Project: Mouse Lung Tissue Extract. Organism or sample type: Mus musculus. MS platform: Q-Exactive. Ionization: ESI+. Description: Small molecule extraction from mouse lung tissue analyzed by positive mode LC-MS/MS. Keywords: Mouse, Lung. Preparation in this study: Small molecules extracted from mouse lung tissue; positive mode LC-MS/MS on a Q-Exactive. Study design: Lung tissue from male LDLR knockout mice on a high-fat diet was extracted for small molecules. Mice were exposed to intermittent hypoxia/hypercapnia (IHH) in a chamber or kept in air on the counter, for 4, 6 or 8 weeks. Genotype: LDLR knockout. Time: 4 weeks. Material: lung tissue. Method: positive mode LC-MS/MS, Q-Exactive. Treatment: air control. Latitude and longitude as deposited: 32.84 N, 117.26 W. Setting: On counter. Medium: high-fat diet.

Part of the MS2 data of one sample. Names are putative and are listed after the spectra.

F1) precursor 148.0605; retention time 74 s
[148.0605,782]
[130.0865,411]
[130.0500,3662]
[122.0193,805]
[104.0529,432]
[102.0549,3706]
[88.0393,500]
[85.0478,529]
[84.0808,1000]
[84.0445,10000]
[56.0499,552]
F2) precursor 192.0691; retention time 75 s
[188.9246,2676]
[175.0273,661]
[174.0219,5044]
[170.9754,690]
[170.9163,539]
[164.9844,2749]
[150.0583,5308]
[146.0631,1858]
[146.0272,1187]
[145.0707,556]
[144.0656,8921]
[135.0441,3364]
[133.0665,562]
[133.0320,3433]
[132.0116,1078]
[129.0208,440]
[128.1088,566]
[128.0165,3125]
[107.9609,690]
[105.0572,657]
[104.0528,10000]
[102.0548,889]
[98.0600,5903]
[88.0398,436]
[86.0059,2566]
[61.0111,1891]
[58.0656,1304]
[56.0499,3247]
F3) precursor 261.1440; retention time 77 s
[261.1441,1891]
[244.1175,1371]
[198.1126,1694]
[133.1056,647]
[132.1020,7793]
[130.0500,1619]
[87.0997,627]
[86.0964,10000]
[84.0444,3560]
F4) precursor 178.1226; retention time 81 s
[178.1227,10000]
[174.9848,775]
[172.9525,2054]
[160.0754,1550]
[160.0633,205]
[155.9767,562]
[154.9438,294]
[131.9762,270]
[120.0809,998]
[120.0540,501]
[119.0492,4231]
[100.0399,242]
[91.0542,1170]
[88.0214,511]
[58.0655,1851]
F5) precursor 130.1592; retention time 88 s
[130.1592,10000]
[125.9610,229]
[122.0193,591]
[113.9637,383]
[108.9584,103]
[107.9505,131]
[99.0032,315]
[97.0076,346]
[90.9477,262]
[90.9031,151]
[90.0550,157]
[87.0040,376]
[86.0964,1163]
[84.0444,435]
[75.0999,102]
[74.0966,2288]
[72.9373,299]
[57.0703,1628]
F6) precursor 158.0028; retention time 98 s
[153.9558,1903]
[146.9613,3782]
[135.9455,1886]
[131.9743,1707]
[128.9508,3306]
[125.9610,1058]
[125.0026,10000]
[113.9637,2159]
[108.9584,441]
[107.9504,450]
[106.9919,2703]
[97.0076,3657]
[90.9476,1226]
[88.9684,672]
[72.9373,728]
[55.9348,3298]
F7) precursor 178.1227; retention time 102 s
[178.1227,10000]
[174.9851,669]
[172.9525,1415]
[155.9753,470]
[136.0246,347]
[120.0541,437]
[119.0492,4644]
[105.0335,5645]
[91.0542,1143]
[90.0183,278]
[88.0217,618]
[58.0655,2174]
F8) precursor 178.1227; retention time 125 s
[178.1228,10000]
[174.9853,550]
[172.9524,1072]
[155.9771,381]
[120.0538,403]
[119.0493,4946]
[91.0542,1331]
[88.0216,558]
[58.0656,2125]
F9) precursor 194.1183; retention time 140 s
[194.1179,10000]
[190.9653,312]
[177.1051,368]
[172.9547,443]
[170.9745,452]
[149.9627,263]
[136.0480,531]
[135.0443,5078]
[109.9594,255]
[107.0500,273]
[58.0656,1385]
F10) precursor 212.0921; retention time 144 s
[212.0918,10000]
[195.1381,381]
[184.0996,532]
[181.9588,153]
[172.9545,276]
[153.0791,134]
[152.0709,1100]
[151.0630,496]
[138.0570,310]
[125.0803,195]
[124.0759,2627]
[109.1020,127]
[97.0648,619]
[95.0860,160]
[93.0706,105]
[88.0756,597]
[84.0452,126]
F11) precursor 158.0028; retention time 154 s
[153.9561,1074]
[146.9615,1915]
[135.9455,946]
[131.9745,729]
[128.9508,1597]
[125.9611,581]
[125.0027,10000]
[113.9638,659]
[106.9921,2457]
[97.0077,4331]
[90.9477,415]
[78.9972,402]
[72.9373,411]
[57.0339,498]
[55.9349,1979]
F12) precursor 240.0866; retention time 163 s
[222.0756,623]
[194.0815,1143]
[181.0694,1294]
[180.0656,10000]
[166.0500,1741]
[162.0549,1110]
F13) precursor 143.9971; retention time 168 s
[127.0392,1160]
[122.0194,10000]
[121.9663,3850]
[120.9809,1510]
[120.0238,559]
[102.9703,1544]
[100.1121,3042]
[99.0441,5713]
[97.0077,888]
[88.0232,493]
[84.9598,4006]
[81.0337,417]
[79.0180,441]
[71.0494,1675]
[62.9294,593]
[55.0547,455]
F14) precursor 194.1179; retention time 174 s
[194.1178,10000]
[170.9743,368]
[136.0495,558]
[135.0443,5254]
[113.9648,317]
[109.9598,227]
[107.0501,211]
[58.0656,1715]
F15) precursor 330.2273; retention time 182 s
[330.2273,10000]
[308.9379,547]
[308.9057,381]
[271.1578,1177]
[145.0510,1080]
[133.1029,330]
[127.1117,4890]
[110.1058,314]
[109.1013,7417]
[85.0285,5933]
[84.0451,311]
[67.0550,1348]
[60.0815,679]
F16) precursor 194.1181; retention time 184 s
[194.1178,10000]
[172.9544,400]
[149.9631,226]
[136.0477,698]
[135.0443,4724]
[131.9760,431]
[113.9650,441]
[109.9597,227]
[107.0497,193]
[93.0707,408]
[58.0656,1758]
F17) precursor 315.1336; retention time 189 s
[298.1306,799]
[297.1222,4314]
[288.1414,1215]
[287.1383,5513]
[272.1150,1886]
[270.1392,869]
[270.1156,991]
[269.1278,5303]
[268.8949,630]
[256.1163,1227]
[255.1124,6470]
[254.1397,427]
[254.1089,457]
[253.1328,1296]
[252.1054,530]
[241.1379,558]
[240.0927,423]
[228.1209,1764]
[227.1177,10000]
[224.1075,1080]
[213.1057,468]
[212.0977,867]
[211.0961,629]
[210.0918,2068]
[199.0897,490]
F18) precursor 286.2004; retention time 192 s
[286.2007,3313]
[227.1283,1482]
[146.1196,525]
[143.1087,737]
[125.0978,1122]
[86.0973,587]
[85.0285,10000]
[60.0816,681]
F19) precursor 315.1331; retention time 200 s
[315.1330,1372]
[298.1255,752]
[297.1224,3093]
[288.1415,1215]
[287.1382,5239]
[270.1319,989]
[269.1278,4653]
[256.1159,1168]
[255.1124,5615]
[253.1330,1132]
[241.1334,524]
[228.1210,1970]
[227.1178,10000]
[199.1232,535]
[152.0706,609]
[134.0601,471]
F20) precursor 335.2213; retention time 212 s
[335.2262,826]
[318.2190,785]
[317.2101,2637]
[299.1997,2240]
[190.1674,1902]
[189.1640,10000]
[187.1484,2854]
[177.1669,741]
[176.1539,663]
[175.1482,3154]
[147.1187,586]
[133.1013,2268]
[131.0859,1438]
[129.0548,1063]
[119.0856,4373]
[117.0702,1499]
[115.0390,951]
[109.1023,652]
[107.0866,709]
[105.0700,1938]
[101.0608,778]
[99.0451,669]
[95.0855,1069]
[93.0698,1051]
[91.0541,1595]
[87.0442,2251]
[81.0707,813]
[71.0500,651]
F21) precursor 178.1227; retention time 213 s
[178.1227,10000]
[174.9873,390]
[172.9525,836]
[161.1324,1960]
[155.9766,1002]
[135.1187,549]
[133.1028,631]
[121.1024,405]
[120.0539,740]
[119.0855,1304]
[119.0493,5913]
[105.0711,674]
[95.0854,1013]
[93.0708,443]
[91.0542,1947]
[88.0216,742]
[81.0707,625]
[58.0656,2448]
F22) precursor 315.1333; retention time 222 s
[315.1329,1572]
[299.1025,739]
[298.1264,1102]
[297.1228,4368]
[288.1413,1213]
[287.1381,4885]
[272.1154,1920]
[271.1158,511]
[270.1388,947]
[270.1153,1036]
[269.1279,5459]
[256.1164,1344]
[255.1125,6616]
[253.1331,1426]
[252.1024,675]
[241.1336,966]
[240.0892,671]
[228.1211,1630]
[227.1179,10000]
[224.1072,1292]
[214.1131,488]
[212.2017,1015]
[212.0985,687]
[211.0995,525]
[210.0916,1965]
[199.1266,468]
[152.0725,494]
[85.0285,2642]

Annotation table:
F1 (148.0605): Best structure, with high confidence: glutamic acid, NC(CCC(=O)O)C(=O)O (C5H9NO4, [M+H]+). Class: Carboxylic acids and derivatives.
Chance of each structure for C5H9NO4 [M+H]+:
glutamic acid, NC(CCC(=O)O)C(=O)O: 91%
something else: 9%
Fragment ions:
148.0605: precursor
130.0500: C5H8NO3+ (H2O lost)
102.0549: C4H8NO2+ (CH2O2 lost)
88.0393: C3H6NO2+ (C2H4O2 lost)
84.0445: C4H6NO+ (CH2O2 + H2O lost)
56.0499: C3H6N+ (C2H4O4 lost)
F2 (192.0691): Level 2: N-acetyl-dl-methionine | C7H13NO3S | [M+H]+ | CSCCC(NC(C)=O)C(=O)O.
Fragment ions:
150.0583: C5H12NO2S+ (C2H2O lost)
146.0631: C6H12NOS+ (CH2O2 lost)
146.0272: C5H8NO2S+ (C2H6O lost)
144.0656: C6H10NO3+ (CH4S lost)
133.0320: C5H9O2S+ from *C(CCSC)C(=O)O
132.0116: C4H6NO2S+ (C3H8O lost)
128.0165: C5H6NOS+ (C2H8O2 lost)
104.0528: C4H10NS+ (C3H4O3 lost)
102.0548: C4H8NO2+ (C3H6OS lost)
98.0600: C5H8NO+ (C2H6O2S lost)
88.0398: C3H6NO2+ (C4H8OS lost)
86.0059: C3H4NS+ (C4H10O3 lost)
61.0111: C2H5S+ (C5H9NO3 lost)
58.0656: C3H8N+ (C4H6O3S lost)
56.0499: C3H6N+ (C4H8O3S lost)
F3 (261.1440): [M+H]+ of gamma-Glutamylleucine (C11H20N2O5); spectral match. CC(C)CC(N=C(O)CCC(N)C(=O)O)C(=O)O Isomers are not excluded.
Fragment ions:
261.1441: precursor
244.1175: C11H18NO5+ (NH3 lost)
198.1126: C10H16NO3+ (CH5NO2 lost)
132.1020: C6H14NO2+ (C5H7NO3 lost)
130.0500: C5H8NO3+ (C6H13NO2 lost)
86.0964: C5H12N+ (C6H9NO5 lost)
84.0444: C4H6NO+ (C7H15NO4 lost)
F4 (178.1226): Ion formula C11H16NO+; adduct and structure open.
Chance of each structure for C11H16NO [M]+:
(2-formylphenyl)methyl-trimethylazanium, C[N+](C)(C)Cc1ccccc1C=O: 28%
(3-formylphenyl)methyl-trimethylazanium, C[N+](C)(C)Cc1cccc(C=O)c1: 22%
trimethyl(phenacyl)azanium, C[N+](C)(C)CC(=O)c1ccccc1: 10%
something else: 40%
Fragment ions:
178.1227: precursor
120.0809: C8H10N+ (C3H6O lost)
119.0492: C8H7O+ (C3H9N lost)
91.0542: C7H7+ (C4H9NO lost)
58.0655: C3H8N+ (C8H8O lost)
F5 (130.1592): Ion formula C8H20N+; adduct and structure open. (p = 0.98).
Fragment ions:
130.1592: precursor
86.0964: C5H12N+ (C3H8 lost)
74.0966: C4H12N+ (C4H8 lost)
57.0703: C4H9+ (C4H11N lost)
F6 (158.0028): No confident match or formula.
F7 (178.1227): Ion formula C11H16NO+; adduct and structure open. (p = 1.00).
Chance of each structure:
trimethyl(phenacyl)azanium, C[N+](C)(C)CC(=O)c1ccccc1 as [M]+: 30%
Rebemide, CCN(CC)C(=O)c1ccccc1 as [M+H]+: 12%
something else: 58%
Fragment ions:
178.1227: precursor
119.0492: C8H7O+ (C3H9N lost)
105.0335: C7H5O+ (C4H11N lost)
91.0542: C7H7+ (C4H9NO lost)
58.0655: C3H8N+ (C8H8O lost)
F8 (178.1227): Ion formula C11H16NO+; adduct and structure open.
Chance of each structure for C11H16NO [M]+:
(3-formylphenyl)methyl-trimethylazanium, C[N+](C)(C)Cc1cccc(C=O)c1: 28%
(2-formylphenyl)methyl-trimethylazanium, C[N+](C)(C)Cc1ccccc1C=O: 27%
trimethyl(phenacyl)azanium, C[N+](C)(C)CC(=O)c1ccccc1: 16%
(4-formylphenyl)methyl-trimethylazanium, C[N+](C)(C)Cc1ccc(C=O)cc1: 4%
something else: 25%
Fragment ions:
178.1228: precursor
119.0493: C8H7O+ (C3H9N lost)
91.0542: C7H7+ (C4H9NO lost)
58.0656: C3H8N+ (C8H8O lost)
F9 (194.1183): Ion formula C11H16NO2+; adduct and structure open. (p = 0.99).
Chance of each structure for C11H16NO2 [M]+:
(4-carboxyphenyl)methyl-trimethylazanium, C[N+](C)(C)Cc1ccc(C(=O)O)cc1: 15%
C[N+](C)(C)CC(=O)c1ccc(O)cc1 (in silico): 7%
something else: 78%
Fragment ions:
194.1179: precursor
135.0443: C8H7O2+ (C3H9N lost)
107.0500: C7H7O+ (C4H9NO lost)
58.0656: C3H8N+ (C8H8O2 lost)
F10 (212.0921): Ion formula C10H14NO4+; adduct and structure open.
Fragment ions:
212.0918: precursor
152.0709: C8H10NO2+ (C2H4O2 lost)
124.0759: C7H10NO+ (C3H4O3 lost)
109.1020: C8H13+ (C2HNO4 lost)
97.0648: C6H9O+ (C4H5NO3 lost)
95.0860: C7H11+ (C3H3NO4 lost)
93.0706: C7H9+ (C3H5NO4 lost)
88.0756: C4H10NO+ (C6H4O3 lost)
84.0452: C4H6NO+ (C6H8O3 lost)
F11 (158.0028): No confident match or formula.
F12 (240.0866): Ion formula C11H14NO5+; adduct and structure open.
Fragment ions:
222.0756: C11H12NO4+ (H2O lost)
194.0815: C10H12NO3+ (CH2O2 lost)
180.0656: C9H10NO3+ (C2H4O2 lost)
166.0500: C8H8NO3+ (C3H6O2 lost)
162.0549: C9H8NO2+ (C2H6O3 lost)
F13 (143.9971): Unassigned.
F14 (194.1179): Ion formula C11H16NO2+; adduct and structure open. (p = 0.99).
Chance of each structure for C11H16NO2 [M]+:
(4-carboxyphenyl)methyl-trimethylazanium, C[N+](C)(C)Cc1ccc(C(=O)O)cc1: 15%
C[N+](C)(C)CC(=O)c1ccc(O)cc1 (in silico): 7%
something else: 78%
Fragment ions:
194.1178: precursor
135.0443: C8H7O2+ (C3H9N lost)
107.0501: C7H7O+ (C4H9NO lost)
58.0656: C3H8N+ (C8H8O2 lost)
F15 (330.2273): Level 3: CAR 10:1;O | C17H31NO5 | [M+H]+.
Fragment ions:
330.2273: precursor
127.1117: C8H15O+
109.1013: C8H13+
85.0285: C4H5O2+
84.0451: C4H6NO+
67.0550: C5H7+
60.0815: C3H10N+
F16 (194.1181): Ion formula C11H16NO2+; adduct and structure open.
Chance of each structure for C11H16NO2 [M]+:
(4-carboxyphenyl)methyl-trimethylazanium, C[N+](C)(C)Cc1ccc(C(=O)O)cc1: 15%
C[N+](C)(C)CC(=O)c1ccc(O)cc1 (in silico): 7%
something else: 78%
Fragment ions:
194.1178: precursor
135.0443: C8H7O2+ (C3H9N lost)
107.0497: C7H7O+ (C4H9NO lost)
93.0707: C7H9+ (C4H7NO2 lost)
58.0656: C3H8N+ (C8H8O2 lost)
F17 (315.1336): C17H19N2O4+; most likely C17H18N2O4 as [M+H]+. No structure assigned. Class: Tetrapyrroles and derivatives. (p = 0.96).
Chance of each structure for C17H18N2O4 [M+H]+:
C=CC1=C(C)C(=O)NC1=Cc1[nH]c(C=O)c(CCC(=O)O)c1C: 18%
C=CC1=C(C)C(=Cc2[nH]c(C=O)c(CCC(=O)O)c2C)NC1=O: 9%
something else: 73%
Fragment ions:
297.1222: C17H17N2O3+ (H2O lost)
287.1383: C16H19N2O3+ (CO lost)
269.1278: C16H17N2O2+ (CH2O2 lost)
255.1124: C15H15N2O2+ (C2H4O2 lost)
253.1328: C16H17N2O+ (CH2O3 lost)
227.1177: C14H15N2O+ (C3H4O3 lost)
224.1075: C15H14NO+ (C2H5NO3 lost)
210.0918: C14H12NO+ (C3H7NO3 lost)
F18 (286.2004): Ion formula C15H28NO4+; adduct and structure open.
Fragment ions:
286.2007: precursor
227.1283: C12H19O4+ (C3H9N lost)
86.0973: C5H12N+
85.0285: C4H5O2+
60.0816: C3H10N+
F19 (315.1331): C17H19N2O4+; most likely C17H18N2O4 as [M+H]+. No structure assigned.
Chance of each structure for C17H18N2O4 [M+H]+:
C=CC1=C(C)C(=O)NC1=Cc1[nH]c(C=O)c(CCC(=O)O)c1C: 27%
C=CC1=C(C)C(=Cc2[nH]c(C=O)c(CCC(=O)O)c2C)NC1=O: 6%
something else: 67%
Fragment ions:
315.1330: precursor
297.1224: C17H17N2O3+ (H2O lost)
287.1382: C16H19N2O3+ (CO lost)
269.1278: C16H17N2O2+ (CH2O2 lost)
255.1124: C15H15N2O2+ (C2H4O2 lost)
253.1330: C16H17N2O+ (CH2O3 lost)
241.1334: C15H17N2O+ (C2H2O3 lost)
227.1178: C14H15N2O+ (C3H4O3 lost)
199.1232: C13H15N2+ (C4H4O4 lost)
152.0706: C8H10NO2+ (C9H9NO2 lost)
134.0601: C8H8NO+ (C9H11NO3 lost)
F20 (335.2213): Ion formula C20H31O4+; adduct and structure open.
Fragment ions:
317.2101: C20H29O3+ (H2O lost)
299.1997: C20H27O2+ (2 H2O lost)
189.1640: C14H21+ (C6H10O4 lost)
187.1484: C14H19+ (C6H12O4 lost)
175.1482: C13H19+ (C7H12O4 lost)
133.1013: C10H13+
131.0859: C10H11+
129.0548: C6H9O3+
119.0856: C9H11+
117.0702: C9H9+
115.0390: C5H7O3+
109.1023: C8H13+
107.0866: C8H11+
105.0700: C8H9+
101.0608: C5H9O2+
99.0451: C5H7O2+
95.0855: C7H11+
93.0698: C7H9+
91.0541: C7H7+
87.0442: C4H7O2+
81.0707: C6H9+
71.0500: C4H7O+
F21 (178.1227): C11H16NO+; most likely C11H15NO as [M+H]+. No structure assigned.
Fragment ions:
178.1227: precursor
121.1024: C9H13+ (C2H3NO lost)
119.0855: C9H11+ (C2H5NO lost)
119.0493: C8H7O+ (C3H9N lost)
105.0711: C8H9+ (C3H7NO lost)
95.0854: C7H11+ (C4H5NO lost)
93.0708: C7H9+ (C4H7NO lost)
91.0542: C7H7+ (C4H9NO lost)
81.0707: C6H9+ (C5H7NO lost)
58.0656: C3H8N+ (C8H8O lost)
F22 (315.1333): C17H19N2O4+; most likely C17H18N2O4 as [M+H]+. No structure assigned. Class: Tetrapyrroles and derivatives.
Chance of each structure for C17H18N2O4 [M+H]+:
C=CC1=C(C)C(=O)NC1=Cc1[nH]c(C=O)c(CCC(=O)O)c1C: 18%
C=CC1=C(C)C(=Cc2[nH]c(C=O)c(CCC(=O)O)c2C)NC1=O: 9%
something else: 73%
Fragment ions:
315.1329: precursor
299.1025: C16H15N2O4+ (CH4 lost)
297.1228: C17H17N2O3+ (H2O lost)
287.1381: C16H19N2O3+ (CO lost)
269.1279: C16H17N2O2+ (CH2O2 lost)
255.1125: C15H15N2O2+ (C2H4O2 lost)
253.1331: C16H17N2O+ (CH2O3 lost)
252.1024: C16H14NO2+ (CH5NO2 lost)
241.1336: C15H17N2O+ (C2H2O3 lost)
227.1179: C14H15N2O+ (C3H4O3 lost)
224.1072: C15H14NO+ (C2H5NO3 lost)
210.0916: C14H12NO+ (C3H7NO3 lost)
85.0285: C4H5O2+
